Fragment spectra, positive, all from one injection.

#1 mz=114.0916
mz[55.0549]=2 C4H7+ (loss of C2H5NO); mz[67.0549]=2 C5H7+ (loss of CH5NO); mz[68.0501]=3 C4H6N+ (loss of C2H6O); mz[69.0705]=13 C5H9+ (loss of CH3NO); mz[72.0814]=2 C4H10N+ (loss of C2H2O); mz[79.0548]=17 C6H7+ (loss of H2O + NH3); mz[86.0606]=4 C4H8NO+ (loss of C2H4); mz[96.0812]=10 C6H10N+ (loss of H2O); mz[97.0653]=4 C6H9O+ (loss of NH3); mz[114.0915]=100 precursor.
Assignment: The ion is C6H12NO+. It comes off at 1 s.

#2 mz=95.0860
mz[53.0394]=6 C4H5+ (loss of C3H6); mz[55.0550]=23 C4H7+ (loss of C3H4); mz[62.9905]=3; mz[65.0392]=8 C5H5+ (loss of C2H6); mz[67.0549]=100 C5H7+ (loss of C2H4); mz[93.0703]=16; mz[95.0860]=85 precursor.
Assignment: The ion is C7H11+. It comes off at 2 s.
Candidates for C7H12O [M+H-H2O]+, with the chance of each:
  2E,4Z-Heptadien-1-ol, CCC=CC=CCO (0.13)
  something else (0.87)

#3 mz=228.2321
mz[57.0706]=10 C4H9+ (loss of C10H21NO); mz[60.0451]=28 C2H6NO+ (loss of C12H24); mz[71.0861]=5 C5H11+ (loss of C9H19NO); mz[85.1017]=2 C6H13+ (loss of C8H17NO); mz[228.2320]=100 precursor.
Assignment: Likely formula C14H29NO ([M+H]+, ion C14H30NO+). It comes off at 2 s.
Candidates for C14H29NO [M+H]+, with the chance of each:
  N-dodecylacetamide, CCCCCCCCCCCCNC(C)=O (0.48)
  something else (0.52)

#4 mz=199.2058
mz[55.0550]=76 C4H7+ (loss of C9H20O); mz[57.0706]=21 C4H9+ (loss of C9H18O); mz[69.0705]=100 C5H9+ (loss of C8H18O); mz[71.0863]=8 C5H11+ (loss of C8H16O); mz[74.0970]=16; mz[81.0704]=12 C6H9+ (loss of C7H18O); mz[83.0860]=52 C6H11+ (loss of C7H16O); mz[97.1015]=26 C7H13+ (loss of C6H14O); mz[111.1170]=10 C8H15+ (loss of C5H12O); mz[199.2061]=10 precursor.
Assignment: Likely formula C13H26O ([M+H]+, ion C13H27O+). It comes off at 3 s.

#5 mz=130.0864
mz[67.0548]=13 C5H7+ (loss of CH5NO2); mz[72.9912]=9; mz[84.0451]=83 C4H6NO+ (loss of C2H6O); mz[84.0812]=100 C5H10N+ (loss of CH2O2); mz[103.0545]=14; mz[112.0756]=8 C6H10NO+ (loss of H2O); mz[130.0865]=38 precursor.
Assignment: Likely formula C6H11NO2 ([M+H]+, ion C6H12NO2+). It comes off at 6 s.
Candidates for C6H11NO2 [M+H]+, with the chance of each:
  Pipecolic acid, O=C(O)C1CCCCN1 (0.18)
  cycloleucine, NC1(C(=O)O)CCCC1 (0.14)
  2-iminohexanoic acid, CCCCC(=N)C(=O)O (0.04)
  something else (0.64)

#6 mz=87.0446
mz[59.0499]=11 C3H7O+ (loss of CO); mz[69.0341]=20 C4H5O+ (loss of H2O); mz[69.0705]=12; mz[69.9930]=2; mz[70.0375]=1; mz[72.0451]=2; mz[87.0445]=100 precursor.
Assignment: Likely formula C4H6O2 ([M+H]+, ion C4H7O2+). It comes off at 13 s.
Candidates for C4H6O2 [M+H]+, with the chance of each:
  gamma-Butyrolactone, O=C1CCCO1 (0.06)
  Cyclopropane carboxylic acid, O=C(O)C1CC1 (0.03)
  CC(=O)C(C)=O (0.03)
  something else (0.88)

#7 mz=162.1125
mz[57.0342]=2; mz[60.0815]=30 C3H10N+ (loss of C4H6O3); mz[85.0289]=14 C4H5O2+ (loss of C3H11NO); mz[102.0917]=12 C5H12NO+ (loss of C2H4O2); mz[103.0393]=39 C4H7O3+ (loss of C3H9N); mz[162.1124]=100 precursor.
Assignment: The ion is C7H16NO3+. It comes off at 17 s.

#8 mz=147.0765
mz[60.0815]=5; mz[61.0849]=4; mz[84.0449]=100 C4H6NO+ (loss of CH5NO2); mz[84.0813]=20; mz[87.0445]=10; mz[88.0479]=13; mz[101.0715]=4 C4H9N2O+ (loss of CH2O2); mz[130.0500]=49 C5H8NO3+ (loss of NH3); mz[130.0863]=4.
Assignment: Putatively Glutamine (C5H10N2O3, [M+H]+): N=C(O)CCC(N)C(=O)O. It comes off at 19 s.

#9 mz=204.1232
mz[60.0815]=14 C3H10N+ (loss of C6H8O4); mz[85.0289]=100 C4H5O2+ (loss of C5H13NO2); mz[145.0495]=10 C6H9O4+ (loss of C3H9N); mz[204.1230]=30 precursor.
Assignment: The ion is C9H18NO4+. It comes off at 20 s.

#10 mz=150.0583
mz[56.0502]=100 C3H6N+ (loss of C2H6O2S); mz[61.0114]=56 C2H5S+ (loss of C3H7NO2); mz[74.0243]=7 C2H4NO2+ (loss of C3H8S); mz[74.0606]=8 C3H8NO+ (loss of C2H4OS); mz[87.0268]=12 C4H7S+ (loss of CH5NO2); mz[90.9037]=18; mz[102.0553]=26 C4H8NO2+ (loss of CH4S); mz[104.0532]=88 C4H10NS+ (loss of CH2O2); mz[133.0319]=62 C5H9O2S+ (loss of NH3); mz[150.0577]=12 precursor.
Assignment: Putatively Methionine (C5H11NO2S, [M+H]+): CSCCC(N)C(=O)O. Class: Carboxylic acids and derivatives. It comes off at 21 s.

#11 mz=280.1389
mz[72.0814]=44 C4H10N+; mz[84.0813]=21 C5H10N+ (loss of C6H12O7); mz[86.0969]=18 C5H12N+ (loss of C6H10O7); mz[104.1074]=41 C5H14NO+ (loss of C6H8O6); mz[114.0917]=20 C6H12NO+ (loss of C5H10O6); mz[118.0865]=31 C5H12NO2+ (loss of C6H10O5); mz[216.1230]=44 C10H18NO4+ (loss of CH2O2 + H2O); mz[221.0184]=49; mz[244.1176]=35 C11H18NO5+ (loss of 2 H2O); mz[262.1283]=100 C11H20NO6+ (loss of H2O).
Assignment: Likely formula C11H21NO7 ([M+H]+, ion C11H22NO7+). Class: Carboxylic acids and derivatives. It comes off at 24 s.
Candidates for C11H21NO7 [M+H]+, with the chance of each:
  N-(1-Deoxy-1-fructosyl)valine, CC(C)C(NCC1(O)OC(CO)C(O)C1O)C(=O)O (0.07)
  N-(1-deoxy-fructopyranos-1-yl)-valine betaine, CC(C)C(NCC1(O)OCC(O)C(O)C1O)C(=O)O (0.06)
  CC(C)C(NC(C=O)C(O)C(O)C(O)CO)C(=O)O (0.05)
  CC(C)C(NCC(=O)C(O)C(O)C(O)CO)C(=O)O (0.05)
  something else (0.77)

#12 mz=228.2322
mz[57.0706]=11 C4H9+ (loss of C10H21NO); mz[60.0451]=32 C2H6NO+ (loss of C12H24); mz[71.0862]=6 C5H11+ (loss of C9H19NO); mz[85.1018]=2 C6H13+ (loss of C8H17NO); mz[112.0507]=4; mz[169.9859]=4; mz[228.2321]=100 precursor.
Assignment: Likely formula C14H29NO ([M+H]+, ion C14H30NO+). It comes off at 24 s.
Candidates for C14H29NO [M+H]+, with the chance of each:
  N-dodecylacetamide, CCCCCCCCCCCCNC(C)=O (0.48)
  something else (0.52)

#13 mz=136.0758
mz[91.0547]=100 C7H7+ (loss of CH3NO); mz[107.0496]=4 C7H7O+ (loss of CH3N); mz[118.0652]=4 C8H8N+ (loss of H2O); mz[119.0494]=39 C8H7O+ (loss of NH3); mz[136.0759]=45 precursor.
Assignment: The ion is C8H10NO+. Possibly formed in the source. It comes off at 28 s.

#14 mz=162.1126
mz[57.0342]=2 C3H5O+ (loss of C4H11NO2); mz[60.0815]=26 C3H10N+ (loss of C4H6O3); mz[85.0289]=13 C4H5O2+ (loss of C3H11NO); mz[102.0917]=10 C5H12NO+ (loss of C2H4O2); mz[103.0394]=35 C4H7O3+ (loss of C3H9N); mz[162.1125]=100 precursor.
Assignment: The ion is C7H16NO3+. It comes off at 28 s.

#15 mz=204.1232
mz[60.0815]=14 C3H10N+ (loss of C6H8O4); mz[85.0289]=100 C4H5O2+ (loss of C5H13NO2); mz[144.1020]=3; mz[145.0496]=10 C6H9O4+ (loss of C3H9N); mz[204.1231]=34 precursor.
Assignment: The ion is C9H18NO4+. Class: Carboxylic acids and derivatives. It comes off at 31 s.

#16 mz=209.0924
mz[74.0243]=21 C2H4NO2+ (loss of C8H9NO); mz[94.0656]=100 C6H8N+ (loss of C4H5NO3); mz[118.0654]=31 C8H8N+ (loss of C2H5NO3); mz[120.0446]=33 C7H6NO+ (loss of C3H7NO2); mz[136.0758]=39 C8H10NO+ (loss of C2H3NO2); mz[146.0601]=78 C9H8NO+ (loss of CH5NO2); mz[150.0550]=25 C8H8NO2+ (loss of C2H5NO); mz[174.0550]=36 C10H8NO2+ (loss of H2O + NH3); mz[192.0657]=65 C10H10NO3+ (loss of NH3); mz[203.9384]=19.
Assignment: [M+H]+, C10H12N2O3, Nc1ccccc1C(=O)CC(N)C(=O)O, Kynurenine [level 2] No standard was run, so an isomer is possible. Belongs to Organic oxygen compounds > Organooxygen compounds. It comes off at 46 s.

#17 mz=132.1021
mz[69.0705]=7 C5H9+ (loss of CH5NO2); mz[86.0969]=100 C5H12N+ (loss of CH2O2); mz[90.0554]=15 C3H8NO2+ (loss of C3H6); mz[90.9037]=15; mz[97.0081]=3; mz[99.0037]=15; mz[122.0194]=28.
Assignment: The ion is C6H14NO2+. Class: Carboxylic acids and derivatives. Possibly formed in the source. It comes off at 49 s.

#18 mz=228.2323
mz[55.9352]=2; mz[57.0706]=11 C4H9+ (loss of C10H21NO); mz[60.0451]=32 C2H6NO+ (loss of C12H24); mz[71.0861]=5 C5H11+ (loss of C9H19NO); mz[85.1017]=2 C6H13+ (loss of C8H17NO); mz[90.9480]=1; mz[113.9636]=1; mz[128.9510]=2; mz[163.9401]=3; mz[228.2320]=100 precursor.
Assignment: Likely formula C14H29NO ([M+H]+, ion C14H30NO+). It comes off at 51 s.
Candidates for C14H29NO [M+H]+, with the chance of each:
  N-dodecylacetamide, CCCCCCCCCCCCNC(C)=O (0.48)
  something else (0.52)

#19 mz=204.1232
mz[60.0451]=9 C2H6NO+ (loss of C7H12O3); mz[60.0815]=12 C3H10N+ (loss of C6H8O4); mz[85.0289]=100 C4H5O2+ (loss of C5H13NO2); mz[145.0496]=10 C6H9O4+ (loss of C3H9N); mz[204.1229]=34 precursor.
Assignment: The ion is C9H18NO4+. It comes off at 53 s.

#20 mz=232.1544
mz[60.0815]=8 C3H10N+ (loss of C8H12O4); mz[85.0289]=100 C4H5O2+ (loss of C7H17NO2); mz[173.0809]=10 C8H13O4+ (loss of C3H9N); mz[232.1542]=35 precursor.
Assignment: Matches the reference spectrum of CAR 4:0: C11H22NO4, ion [M]+. The spectrum gives chain length, not branching or attachment site. Belongs to acylcarnitine. It comes off at 61 s.

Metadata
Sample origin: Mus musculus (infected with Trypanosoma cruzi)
Instrument: Q Exactive
Treatment: carnitine
Extract: methanol (100%)
Health: acute Chagas disease
Latitude and longitude as deposited: 35.19 N, 97.44 W
Material: blood plasma
Method: polar C18, positive mode, Q Exactive
Study: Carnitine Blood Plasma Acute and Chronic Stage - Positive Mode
